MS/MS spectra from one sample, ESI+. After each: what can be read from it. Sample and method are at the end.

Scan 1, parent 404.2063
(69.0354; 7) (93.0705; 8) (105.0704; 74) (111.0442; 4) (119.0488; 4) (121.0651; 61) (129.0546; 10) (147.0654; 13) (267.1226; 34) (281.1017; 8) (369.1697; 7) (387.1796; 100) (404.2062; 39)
Assigned ions: 387.1796 C22H27O6+, 267.1226 C14H19O5+, 147.0654 C6H11O4+, 129.0546 C6H9O3+, 121.0651 C8H9O+, 105.0704 C8H9+. Ion C22H30NO6+, likely [M+NH4]+ of C22H26O6; structure open. RT 28 s.
Structure candidates for C22H26O6 [M+NH4]+, most likely first: 0.47 Cc1ccc(C2OC3COC(c4ccc(C)cc4)OC3C(C(O)CO)O2)cc1 | 0.06 Cc1cccc(C2OC3COC(c4cccc(C)c4)OC3C(C(O)CO)O2)c1 | 0.05 Cc1ccccc1C1OC2COC(c3ccccc3C)OC2C(C(O)CO)O1 | 0.04 Cc1ccc(C2OCC(C3OC(c4ccc(C)cc4)OC3C(O)CO)O2)cc1 | 0.38 other

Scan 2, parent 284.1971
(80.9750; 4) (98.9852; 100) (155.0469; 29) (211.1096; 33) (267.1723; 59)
Peaks explained: 267.1723 C12H28O4P+, 98.9852 H4O4P+. [M+NH4]+ of C12H27O4P: Tributyl phosphate, CCCCOP(=O)(OCCCC)OCCCC. Likely class: Organic phosphoric acids and derivatives. RT 66 s.
Structure candidates for C12H27O4P [M+NH4]+, most likely first: 0.96 Tributyl phosphate, CCCCOP(=O)(OCCCC)OCCCC | 0.04 other

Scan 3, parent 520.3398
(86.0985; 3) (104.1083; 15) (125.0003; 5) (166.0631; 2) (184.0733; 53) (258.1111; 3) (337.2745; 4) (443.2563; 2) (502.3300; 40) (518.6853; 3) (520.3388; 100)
Assigned ions: 502.3300 C26H49NO6P+, 443.2563 C23H40O6P+, 337.2745 C21H37O3+, 258.1111 C8H21NO6P+, 184.0733 C5H15NO4P+, 125.0003 C2H6O4P+. LPC 18:2, C26H50NO7P, [M+H]+; lysophosphatidylcholine by its class-specific fragments. RT 79 s.

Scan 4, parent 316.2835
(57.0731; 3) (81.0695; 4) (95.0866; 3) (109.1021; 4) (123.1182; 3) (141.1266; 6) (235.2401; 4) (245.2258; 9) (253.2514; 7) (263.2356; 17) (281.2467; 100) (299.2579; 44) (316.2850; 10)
Fragment formulas: 299.2579 C18H35O3+, 281.2467 C18H33O2+, 245.2258 C18H29+. Ion C18H38NO3+, likely [M+NH4]+ of C18H34O3; structure open. Likely class: Fatty Acyls. RT 64 s.
Structure candidates for C18H34O3 [M+NH4]+, most likely first: 0.19 10-Oxooctadecanoic acid, CCCCCCCCC(=O)CCCCCCCCC(=O)O | 0.13 FA 18:1+1O, CCCCCCCCC1OC1CCCCCCCC(=O)O | 0.10 9-Oxooctadecanoic acid, CCCCCCCCCC(=O)CCCCCCCC(=O)O | 0.03 8-oxo-octadecanoic acid, CCCCCCCCCCC(=O)CCCCCCC(=O)O | 0.03 12-Oxooctadecanoic acid, CCCCCCC(=O)CCCCCCCCCCC(=O)O | 0.52 other

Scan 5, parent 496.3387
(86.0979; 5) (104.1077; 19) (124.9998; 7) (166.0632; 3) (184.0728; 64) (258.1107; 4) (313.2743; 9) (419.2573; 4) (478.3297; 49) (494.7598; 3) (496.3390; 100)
Fragment formulas: 478.3297 C24H49NO6P+, 184.0728 C5H15NO4P+, 104.1077 C5H14NO+. Level 3: LPC 16:0 | C24H50NO7P | [M+H]+. RT 94 s.

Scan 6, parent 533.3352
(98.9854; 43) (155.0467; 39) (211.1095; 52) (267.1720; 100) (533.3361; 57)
Assigned ions: 267.1720 C12H28O4P+, 211.1095 C8H20O4P+, 155.0467 C4H12O4P+. Composition C24H55O8P2+; not identified further. Likely class: Organic phosphoric acids and derivatives. RT 65 s.

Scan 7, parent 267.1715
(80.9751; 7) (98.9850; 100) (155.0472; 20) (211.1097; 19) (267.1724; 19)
Assigned ions: 211.1097 C8H20O4P+, 155.0472 C4H12O4P+, 98.9850 H4O4P+. [M+H]+ of C12H27O4P: Tributyl phosphate, CCCCOP(=O)(OCCCC)OCCCC. Likely class: Organic phosphoric acids and derivatives. RT 60 s.
Structure candidates for C12H27O4P [M+H]+, most likely first: 0.92 Tributyl phosphate, CCCCOP(=O)(OCCCC)OCCCC | 0.08 other

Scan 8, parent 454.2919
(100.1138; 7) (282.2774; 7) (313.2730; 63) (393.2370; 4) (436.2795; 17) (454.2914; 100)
Fragments are those of a lysophosphatidylethanolamine. Mass fits LPE 16:0, C21H44NO7P, as [M+H]+. RT 99 s.

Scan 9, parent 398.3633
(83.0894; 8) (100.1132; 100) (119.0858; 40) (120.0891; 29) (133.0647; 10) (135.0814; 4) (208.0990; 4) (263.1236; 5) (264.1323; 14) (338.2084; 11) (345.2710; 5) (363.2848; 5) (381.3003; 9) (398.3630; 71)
Composition C24H48NO3+; not identified further. RT 55 s.

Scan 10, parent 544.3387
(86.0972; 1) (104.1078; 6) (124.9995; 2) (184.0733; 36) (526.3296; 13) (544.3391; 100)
Main product ions: 526.3296 C28H49NO6P+, 184.0733 C5H15NO4P+, 124.9995 C2H6O4P+, 104.1078 C5H14NO+. [M+H]+ of LPC 20:4, C28H50NO7P (rule-based lipid annotation). RT 72 s.

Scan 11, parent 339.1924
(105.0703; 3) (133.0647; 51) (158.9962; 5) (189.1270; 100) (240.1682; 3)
Fragment formulas: 189.1270 C13H17O+, 133.0647 C9H9O+. Composition C22H27O3+; not identified further. RT 93 s.

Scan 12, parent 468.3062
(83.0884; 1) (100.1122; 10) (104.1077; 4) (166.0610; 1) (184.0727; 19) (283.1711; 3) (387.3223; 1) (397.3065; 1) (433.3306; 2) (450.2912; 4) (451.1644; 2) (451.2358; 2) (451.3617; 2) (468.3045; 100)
Assigned ions: 184.0727 C5H15NO4P+, 100.1122 C6H14N+. lysophosphatidylcholine; LPC 14:0; C22H46NO7P; [M+H]+. RT 61 s.

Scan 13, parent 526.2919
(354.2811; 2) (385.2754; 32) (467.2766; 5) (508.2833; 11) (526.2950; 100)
Fragment formulas: 508.2833 C27H43NO6P+, 385.2754 C25H37O3+. Level 3: LPE 22:6 | C27H44NO7P | [M+H]+. The chain is known only by its carbons and double bonds. RT 74 s.

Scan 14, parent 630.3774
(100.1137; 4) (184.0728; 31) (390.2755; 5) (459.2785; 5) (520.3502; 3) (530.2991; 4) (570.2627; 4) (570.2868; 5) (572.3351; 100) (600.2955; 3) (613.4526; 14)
Unknown. RT 80 s.

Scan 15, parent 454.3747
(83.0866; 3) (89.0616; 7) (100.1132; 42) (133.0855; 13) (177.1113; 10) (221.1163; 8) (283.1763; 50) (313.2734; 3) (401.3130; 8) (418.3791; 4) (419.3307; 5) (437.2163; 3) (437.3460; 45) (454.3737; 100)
Main product ions: 437.3460 C23H49O7+, 283.1763 C12H27O7+, 133.0855 C6H13O3+, 83.0866 C6H11+. Composition C23H52NO7+; not identified further. Likely class: Organooxygen compounds. RT 84 s.

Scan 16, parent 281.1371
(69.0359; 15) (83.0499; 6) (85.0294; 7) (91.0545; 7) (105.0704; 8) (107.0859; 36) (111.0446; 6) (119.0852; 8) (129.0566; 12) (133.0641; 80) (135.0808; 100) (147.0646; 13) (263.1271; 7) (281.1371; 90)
Fragments: 135.0808 C9H11O+, 133.0641 C9H9O+, 107.0859 C8H11+. Composition C15H21O5+; not identified further. RT 45 s.

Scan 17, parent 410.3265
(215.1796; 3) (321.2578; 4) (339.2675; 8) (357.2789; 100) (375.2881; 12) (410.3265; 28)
Main product ions: 375.2881 C24H39O3+, 357.2789 C24H37O2+, 339.2675 C24H35O+. ChenoDeoxyCholic acid, CC(CCC(=O)O)C1CCC2C3C(O)CC4CC(O)CCC4(C)C3CCC12C or a close isomer (C24H40O4, [M+NH4]+). Likely class: Steroids and steroid derivatives. RT 38 s.
Structure candidates for C24H40O4 [M+NH4]+, most likely first: 0.30 Deoxycholic acid, CC(CCC(=O)O)C1CCC2C3CCC4CC(O)CCC4(C)C3CC(O)C12C | 0.11 ChenoDeoxyCholic acid, CC(CCC(=O)O)C1CCC2C3C(O)CC4CC(O)CCC4(C)C3CCC12C | 0.09 Hyodeoxycholic acid, CC(CCC(=O)O)C1CCC2C3CC(O)C4CC(O)CCC4(C)C3CCC12C | 0.05 11beta,12beta-Dihydroxy-5beta-cholan-24-oic Acid, CC(CCC(=O)O)C1CCC2C3CCC4CCCCC4(C)C3C(O)C(O)C12C | 0.05 CC(CCC(=O)O)C1CCC2C3CCC4CC(O)CCC4(C)C3C(O)CC12C | 0.40 other

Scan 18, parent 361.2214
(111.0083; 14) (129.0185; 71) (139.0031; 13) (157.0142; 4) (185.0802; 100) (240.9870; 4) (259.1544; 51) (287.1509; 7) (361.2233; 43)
Assigned ions: 185.0802 C9H13O4+, 129.0185 C5H5O4+. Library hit: Tributyl citrate; C18H32O7; [M+H]+; CCCCOC(=O)CC(O)(CC(=O)OCCCC)C(=O)OCCCC. RT 86 s.

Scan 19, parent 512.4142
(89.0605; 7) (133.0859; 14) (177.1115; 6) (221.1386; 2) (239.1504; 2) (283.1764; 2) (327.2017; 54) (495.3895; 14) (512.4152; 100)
Main product ions: 327.2017 C14H31O8+, 133.0859 C6H13O3+. Ion C26H58NO8+, likely [M+NH4]+ of C26H54O8; structure open. Likely class: Organooxygen compounds. RT 94 s.
Structure candidates for C26H54O8 [M+NH4]+, most likely first: 0.18 Dodecylheptaglycol, CCCCCCCCCCCCOCCOCCOCCOCCOCCOCCOCCO | 0.07 CCCCCCCCCCC(C)OCCOCCOCCOCCOCCOCCOCCO (in silico) | 0.06 CCCCCCCC(CCCC)OCCOCCOCCOCCOCCOCCOCCO | 0.69 other

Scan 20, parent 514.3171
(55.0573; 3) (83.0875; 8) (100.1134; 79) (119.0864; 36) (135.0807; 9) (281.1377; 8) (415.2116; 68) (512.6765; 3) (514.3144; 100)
No annotation. RT 51 s.

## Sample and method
Organism or sample type: Homo sapiens
Material: plasma
Treatment: peak exercise
Clinical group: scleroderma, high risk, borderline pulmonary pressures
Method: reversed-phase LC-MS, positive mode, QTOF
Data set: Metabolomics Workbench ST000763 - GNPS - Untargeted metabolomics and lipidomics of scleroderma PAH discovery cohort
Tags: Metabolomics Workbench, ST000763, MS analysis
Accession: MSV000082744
